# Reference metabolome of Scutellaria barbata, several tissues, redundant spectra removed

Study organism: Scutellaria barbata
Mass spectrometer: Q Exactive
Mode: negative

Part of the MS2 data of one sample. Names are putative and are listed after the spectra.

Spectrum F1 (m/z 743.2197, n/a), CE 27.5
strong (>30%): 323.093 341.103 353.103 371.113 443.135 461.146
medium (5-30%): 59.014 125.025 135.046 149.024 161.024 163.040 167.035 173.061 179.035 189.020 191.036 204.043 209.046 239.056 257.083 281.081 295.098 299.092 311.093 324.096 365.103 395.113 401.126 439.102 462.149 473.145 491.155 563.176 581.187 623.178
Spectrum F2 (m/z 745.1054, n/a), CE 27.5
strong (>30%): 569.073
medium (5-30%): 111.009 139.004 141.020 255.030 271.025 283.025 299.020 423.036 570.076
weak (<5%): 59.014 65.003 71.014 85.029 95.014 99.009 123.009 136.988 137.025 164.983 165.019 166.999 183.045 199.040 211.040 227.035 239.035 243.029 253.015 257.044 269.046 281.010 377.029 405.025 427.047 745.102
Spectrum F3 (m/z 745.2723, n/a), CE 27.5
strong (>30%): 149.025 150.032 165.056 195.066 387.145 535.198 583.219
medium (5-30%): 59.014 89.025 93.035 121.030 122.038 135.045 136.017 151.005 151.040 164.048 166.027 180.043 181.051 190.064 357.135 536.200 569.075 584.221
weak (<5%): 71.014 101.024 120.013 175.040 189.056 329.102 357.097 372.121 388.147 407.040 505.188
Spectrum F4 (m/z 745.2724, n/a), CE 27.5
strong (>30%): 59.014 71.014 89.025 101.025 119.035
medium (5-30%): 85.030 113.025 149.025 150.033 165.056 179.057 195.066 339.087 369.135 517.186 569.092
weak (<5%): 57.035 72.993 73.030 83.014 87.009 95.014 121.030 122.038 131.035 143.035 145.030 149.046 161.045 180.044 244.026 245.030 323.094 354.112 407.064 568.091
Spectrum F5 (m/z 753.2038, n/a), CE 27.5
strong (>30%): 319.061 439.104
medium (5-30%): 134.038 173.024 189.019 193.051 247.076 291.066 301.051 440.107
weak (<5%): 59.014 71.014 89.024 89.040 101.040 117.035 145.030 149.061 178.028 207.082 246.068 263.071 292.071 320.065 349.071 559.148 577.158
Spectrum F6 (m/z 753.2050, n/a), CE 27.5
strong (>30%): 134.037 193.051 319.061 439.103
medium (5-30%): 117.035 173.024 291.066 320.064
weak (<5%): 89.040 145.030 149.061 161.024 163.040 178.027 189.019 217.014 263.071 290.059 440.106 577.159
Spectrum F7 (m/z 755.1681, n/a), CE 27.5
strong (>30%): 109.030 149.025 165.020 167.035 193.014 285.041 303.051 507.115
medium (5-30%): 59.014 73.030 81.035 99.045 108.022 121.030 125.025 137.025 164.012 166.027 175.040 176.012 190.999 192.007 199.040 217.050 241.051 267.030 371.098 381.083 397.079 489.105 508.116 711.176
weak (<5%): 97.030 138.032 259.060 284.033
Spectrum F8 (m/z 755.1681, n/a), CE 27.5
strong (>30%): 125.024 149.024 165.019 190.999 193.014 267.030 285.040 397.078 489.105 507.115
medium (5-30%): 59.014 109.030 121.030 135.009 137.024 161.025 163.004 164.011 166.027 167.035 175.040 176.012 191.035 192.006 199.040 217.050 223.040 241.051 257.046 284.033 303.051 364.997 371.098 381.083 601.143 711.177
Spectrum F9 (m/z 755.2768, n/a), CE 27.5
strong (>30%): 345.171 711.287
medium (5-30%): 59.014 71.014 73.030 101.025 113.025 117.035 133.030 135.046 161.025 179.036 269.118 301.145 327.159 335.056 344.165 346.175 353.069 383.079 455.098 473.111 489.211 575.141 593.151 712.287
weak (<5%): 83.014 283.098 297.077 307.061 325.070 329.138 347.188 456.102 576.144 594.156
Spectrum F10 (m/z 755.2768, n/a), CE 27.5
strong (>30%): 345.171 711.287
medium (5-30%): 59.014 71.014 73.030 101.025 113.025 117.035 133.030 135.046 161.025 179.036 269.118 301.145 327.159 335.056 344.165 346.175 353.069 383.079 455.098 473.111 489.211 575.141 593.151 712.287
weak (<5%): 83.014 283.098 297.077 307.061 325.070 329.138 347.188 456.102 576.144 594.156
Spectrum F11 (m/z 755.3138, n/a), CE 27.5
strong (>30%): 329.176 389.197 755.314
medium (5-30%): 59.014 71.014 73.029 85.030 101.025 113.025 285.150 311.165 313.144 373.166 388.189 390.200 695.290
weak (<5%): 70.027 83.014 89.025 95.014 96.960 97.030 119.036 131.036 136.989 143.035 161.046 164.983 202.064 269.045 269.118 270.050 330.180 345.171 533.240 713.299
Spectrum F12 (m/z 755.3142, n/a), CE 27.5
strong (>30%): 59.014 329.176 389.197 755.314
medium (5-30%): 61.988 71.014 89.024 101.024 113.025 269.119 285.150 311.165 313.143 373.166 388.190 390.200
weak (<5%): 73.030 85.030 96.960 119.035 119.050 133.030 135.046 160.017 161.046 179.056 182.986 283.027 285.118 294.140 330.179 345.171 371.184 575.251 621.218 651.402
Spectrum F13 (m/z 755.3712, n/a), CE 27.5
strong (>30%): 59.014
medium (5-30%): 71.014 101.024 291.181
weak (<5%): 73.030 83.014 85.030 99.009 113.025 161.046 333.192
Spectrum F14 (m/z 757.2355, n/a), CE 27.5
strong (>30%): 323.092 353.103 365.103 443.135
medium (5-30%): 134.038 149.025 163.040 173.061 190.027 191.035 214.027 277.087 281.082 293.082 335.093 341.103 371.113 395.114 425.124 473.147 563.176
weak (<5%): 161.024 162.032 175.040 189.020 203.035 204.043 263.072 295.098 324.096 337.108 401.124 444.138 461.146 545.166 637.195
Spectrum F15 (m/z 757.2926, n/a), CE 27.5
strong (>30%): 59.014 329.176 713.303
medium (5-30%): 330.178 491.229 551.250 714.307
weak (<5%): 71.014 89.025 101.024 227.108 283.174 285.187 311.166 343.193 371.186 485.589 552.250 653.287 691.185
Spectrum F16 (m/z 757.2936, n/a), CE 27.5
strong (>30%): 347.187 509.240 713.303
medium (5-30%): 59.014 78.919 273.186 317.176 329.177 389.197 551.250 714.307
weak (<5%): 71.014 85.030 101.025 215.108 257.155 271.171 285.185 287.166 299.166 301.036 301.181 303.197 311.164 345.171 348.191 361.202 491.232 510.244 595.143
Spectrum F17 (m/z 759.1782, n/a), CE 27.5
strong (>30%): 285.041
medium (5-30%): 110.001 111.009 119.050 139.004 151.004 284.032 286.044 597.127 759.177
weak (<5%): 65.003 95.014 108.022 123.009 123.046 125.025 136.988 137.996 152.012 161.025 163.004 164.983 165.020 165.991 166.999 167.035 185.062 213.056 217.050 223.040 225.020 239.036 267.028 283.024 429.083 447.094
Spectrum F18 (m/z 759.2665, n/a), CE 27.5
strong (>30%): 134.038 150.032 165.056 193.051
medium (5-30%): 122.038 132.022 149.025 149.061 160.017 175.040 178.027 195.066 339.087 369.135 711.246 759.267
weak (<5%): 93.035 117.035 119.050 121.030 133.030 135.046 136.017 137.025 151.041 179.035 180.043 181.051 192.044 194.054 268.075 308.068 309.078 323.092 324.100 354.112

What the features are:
F1 (743.2197): C36H39O17-; most likely C36H40O17 as [M-H]-. No structure assigned. Class: Linear 1,3-diarylpropanoids.
Annotated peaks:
  59.014 = C2H3O2-
  125.025 = C6H5O3-
  135.046 = C8H7O2-
  149.024 = C8H5O3-
  161.024 = C9H5O3-
  163.040 = C9H7O3-
  167.035 = C8H7O4-
  173.061 = C11H9O2-
  179.035 = C9H7O4-
  191.036 = C10H7O4-
  209.046 = C10H9O5-
  239.056 = C11H11O6-
  257.083 = C15H13O4-
  295.098 = C18H15O4-
  299.092 = C17H15O5-
  311.093 = C18H15O5-
  323.093 = C19H15O5-
  341.103 = C19H17O6-
  353.103 = C20H17O6-
  365.103 = C21H17O6-
  371.113 = C20H19O7-
  395.113 = C22H19O7-
  401.126 = C21H21O8-
  443.135 = C23H23O9-
  461.146 = C23H25O10-
  473.145 = C24H25O10-
  491.155 = C24H27O11-
  563.176 = C27H31O13-
  581.187 = C27H33O14-
  623.178 = C32H31O13-
F2 (745.1054): C36H25O18-; most likely C36H26O18 as [M-H]-. No structure assigned.
Annotated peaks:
  111.009 = C5H3O3-
  141.020 = C6H5O4-
  423.036 = C21H11O10-
  569.073 = C30H17O12-
  745.102 = precursor
F3 (745.2723): C37H45O16-; most likely C37H46O16 as [M-H]-. No structure assigned. Class: Lignan glycosides.
Annotated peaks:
  59.014 = C2H3O2-
  71.014 = C3H3O2-
  89.025 = C3H5O3-
  93.035 = C6H5O-
  101.024 = C4H5O3-
  121.030 = C7H5O2-
  122.038 = C7H6O2-•
  135.045 = C8H7O2-
  136.017 = C7H4O3-•
  149.025 = C8H5O3-
  150.032 = C8H6O3-•
  151.040 = C8H7O3-
  165.056 = C9H9O3-
  166.027 = C8H6O4-•
  175.040 = C10H7O3-
  181.051 = C9H9O4-
  195.066 = C10H11O4-
  357.135 = C20H21O6-
  387.145 = C21H23O7-
  535.198 = C30H31O9-
  583.219 = C31H35O11-
F4 (745.2724): C37H45O16-; most likely C37H46O16 as [M-H]-. No structure assigned.
Annotated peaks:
  59.014 = C2H3O2-
  71.014 = C3H3O2-
  85.030 = C4H5O2-
  89.025 = C3H5O3-
  101.025 = C4H5O3-
  113.025 = C5H5O3-
  119.035 = C4H7O4-
  131.035 = C5H7O4-
  143.035 = C6H7O4-
  149.025 = C8H5O3-
  150.033 = C8H6O3-•
  161.045 = C6H9O5-
  165.056 = C9H9O3-
  179.057 = C6H11O6-
  195.066 = C10H11O4-
  339.087 = C19H15O6-
  369.135 = C21H21O6-
  517.186 = C30H29O8-
F5 (753.2038): C37H37O17-; most likely C37H38O17 as [M-H]-. No structure assigned. Class: Flavonoids.
Annotated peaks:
  134.038 = C8H6O2-•
  193.051 = C10H9O4-
  247.076 = C17H11O2-
  291.066 = C18H11O4-
  319.061 = C19H11O5-
  439.104 = C23H19O9-
F6 (753.2050): C37H37O17-; most likely C37H38O17 as [M-H]-. No structure assigned. Class: Flavonoids.
Annotated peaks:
  117.035 = C8H5O-
  134.037 = C8H6O2-•
  145.030 = C9H5O2-
  193.051 = C10H9O4-
  291.066 = C18H11O4-
  319.061 = C19H11O5-
  439.103 = C23H19O9-
F7 (755.1681): C32H35O21-; most likely C32H36O21 as [M-H]-. No structure assigned.
Annotated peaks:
  59.014 = C2H3O2-
  73.030 = C3H5O2-
  81.035 = C5H5O-
  97.030 = C5H5O2-
  99.045 = C5H7O2-
  109.030 = C6H5O2-
  121.030 = C7H5O2-
  125.025 = C6H5O3-
  137.025 = C7H5O3-
  149.025 = C8H5O3-
  165.020 = C8H5O4-
  166.027 = C8H6O4-•
  167.035 = C8H7O4-
  175.040 = C10H7O3-
  193.014 = C9H5O5-
  199.040 = C12H7O3-
  217.050 = C12H9O4-
  241.051 = C14H9O4-
  285.041 = C15H9O6-
  303.051 = C15H11O7-
  371.098 = C16H19O10-
  381.083 = C17H17O10-
  397.079 = C17H17O11-
  489.105 = C23H21O12-
  507.115 = C23H23O13-
  711.176 = C31H35O19-
F8 (755.1681): C32H35O21-; most likely C32H36O21 as [M-H]-. No structure assigned.
Annotated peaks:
  59.014 = C2H3O2-
  109.030 = C6H5O2-
  121.030 = C7H5O2-
  125.024 = C6H5O3-
  137.024 = C7H5O3-
  149.024 = C8H5O3-
  161.025 = C9H5O3-
  165.019 = C8H5O4-
  166.027 = C8H6O4-•
  167.035 = C8H7O4-
  175.040 = C10H7O3-
  191.035 = C10H7O4-
  193.014 = C9H5O5-
  199.040 = C12H7O3-
  217.050 = C12H9O4-
  241.051 = C14H9O4-
  257.046 = C14H9O5-
  284.033 = C15H8O6-•
  285.040 = C15H9O6-
  303.051 = C15H11O7-
  371.098 = C16H19O10-
  381.083 = C17H17O10-
  397.078 = C17H17O11-
  489.105 = C23H21O12-
  507.115 = C23H23O13-
  601.143 = C25H29O17-
  711.177 = C31H35O19-
F9 (755.2768): C35H47O18-; most likely C35H48O18 as [M-H]-. No structure assigned. Class: Prenol lipids.
Annotated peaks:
  59.014 = C2H3O2-
  71.014 = C3H3O2-
  73.030 = C3H5O2-
  101.025 = C4H5O3-
  113.025 = C5H5O3-
  117.035 = C8H5O-
  133.030 = C8H5O2-
  135.046 = C8H7O2-
  161.025 = C9H5O3-
  179.036 = C9H7O4-
  269.118 = C17H17O3-
  301.145 = C18H21O4-
  335.056 = C19H11O6-
  345.171 = C20H25O5-
  383.079 = C20H15O8-
  473.111 = C23H21O11-
  593.151 = C27H29O15-
  711.287 = C34H47O16-
F10 (755.2768): C35H47O18-; most likely C35H48O18 as [M-H]-. No structure assigned. Class: Prenol lipids.
Annotated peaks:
  59.014 = C2H3O2-
  71.014 = C3H3O2-
  73.030 = C3H5O2-
  101.025 = C4H5O3-
  113.025 = C5H5O3-
  117.035 = C8H5O-
  133.030 = C8H5O2-
  135.046 = C8H7O2-
  161.025 = C9H5O3-
  179.036 = C9H7O4-
  269.118 = C17H17O3-
  301.145 = C18H21O4-
  335.056 = C19H11O6-
  345.171 = C20H25O5-
  383.079 = C20H15O8-
  473.111 = C23H21O11-
  593.151 = C27H29O15-
  711.287 = C34H47O16-
F11 (755.3138): C36H51O17-; most likely C36H52O17 as [M-H]-. No structure assigned.
Annotated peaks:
  59.014 = C2H3O2-
  71.014 = C3H3O2-
  73.029 = C3H5O2-
  85.030 = C4H5O2-
  101.025 = C4H5O3-
  113.025 = C5H5O3-
  285.150 = C18H21O3-
  311.165 = C20H23O3-
  313.144 = C19H21O4-
  329.176 = C20H25O4-
  373.166 = C21H25O6-
  388.189 = C22H28O6-•
  389.197 = C22H29O6-
  755.314 = precursor
F12 (755.3142): The ion is C36H51O17-.
Annotated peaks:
  59.014 = C2H3O2-
  71.014 = C3H3O2-
  85.030 = C4H5O2-
  89.024 = C3H5O3-
  101.024 = C4H5O3-
  113.025 = C5H5O3-
  119.035 = C4H7O4-
  269.119 = C17H17O3-
  285.150 = C18H21O3-
  311.165 = C20H23O3-
  329.176 = C20H25O4-
  373.166 = C21H25O6-
  388.190 = C22H28O6-•
  389.197 = C22H29O6-
  755.314 = precursor
F13 (755.3712): Best ion formula, uncertain: C34H59O18-.
Annotated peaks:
  59.014 = C2H3O2-
  71.014 = C3H3O2-
  73.030 = C3H5O2-
  85.030 = C4H5O2-
  101.024 = C4H5O3-
  291.181 = C14H27O6-
F14 (757.2355): Best ion formula, uncertain: C37H41O17-.
Annotated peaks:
  149.025 = C8H5O3-
  161.024 = C9H5O3-
  163.040 = C9H7O3-
  173.061 = C11H9O2-
  191.035 = C10H7O4-
  277.087 = C18H13O3-
  281.082 = C17H13O4-
  293.082 = C18H13O4-
  295.098 = C18H15O4-
  323.092 = C19H15O5-
  335.093 = C20H15O5-
  337.108 = C20H17O5-
  341.103 = C19H17O6-
  353.103 = C20H17O6-
  365.103 = C21H17O6-
  371.113 = C20H19O7-
  395.114 = C22H19O7-
  425.124 = C23H21O8-
  443.135 = C23H23O9-
  461.146 = C23H25O10-
  473.147 = C24H25O10-
  563.176 = C27H31O13-
  637.195 = C33H33O13-
F15 (757.2926): Best ion formula, uncertain: C35H49O18-.
Annotated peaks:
  59.014 = C2H3O2-
  329.176 = C20H25O4-
  371.186 = C22H27O5-
  491.229 = C26H35O9-
  551.250 = C28H39O11-
  713.303 = C34H49O16-
F16 (757.2936): C35H49O18-; most likely C35H50O18 as [M-H]-. No structure assigned.
Annotated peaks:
  59.014 = C2H3O2-
  273.186 = C18H25O2-
  317.176 = C19H25O4-
  329.177 = C20H25O4-
  347.187 = C20H27O5-
  389.197 = C22H29O6-
  509.240 = C26H37O10-
  551.250 = C28H39O11-
  713.303 = C34H49O16-
F17 (759.1782): C35H35O19-; most likely C35H36O19 as [M-H]-. No structure assigned.
Annotated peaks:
  111.009 = C5H3O3-
  119.050 = C8H7O-
  167.035 = C8H7O4-
  284.032 = C15H8O6-•
  285.041 = C15H9O6-
  597.127 = C29H25O14-
  759.177 = precursor
F18 (759.2665): C41H43O14-; most likely C41H44O14 as [M-H]-. No structure assigned.
Annotated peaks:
  134.038 = C8H6O2-•
  149.025 = C8H5O3-
  149.061 = C9H9O2-
  150.032 = C8H6O3-•
  165.056 = C9H9O3-
  175.040 = C10H7O3-
  193.051 = C10H9O4-
  195.066 = C10H11O4-
  323.092 = C19H15O5-
  339.087 = C19H15O6-
  369.135 = C21H21O6-
  711.246 = C40H39O12-
  759.267 = precursor
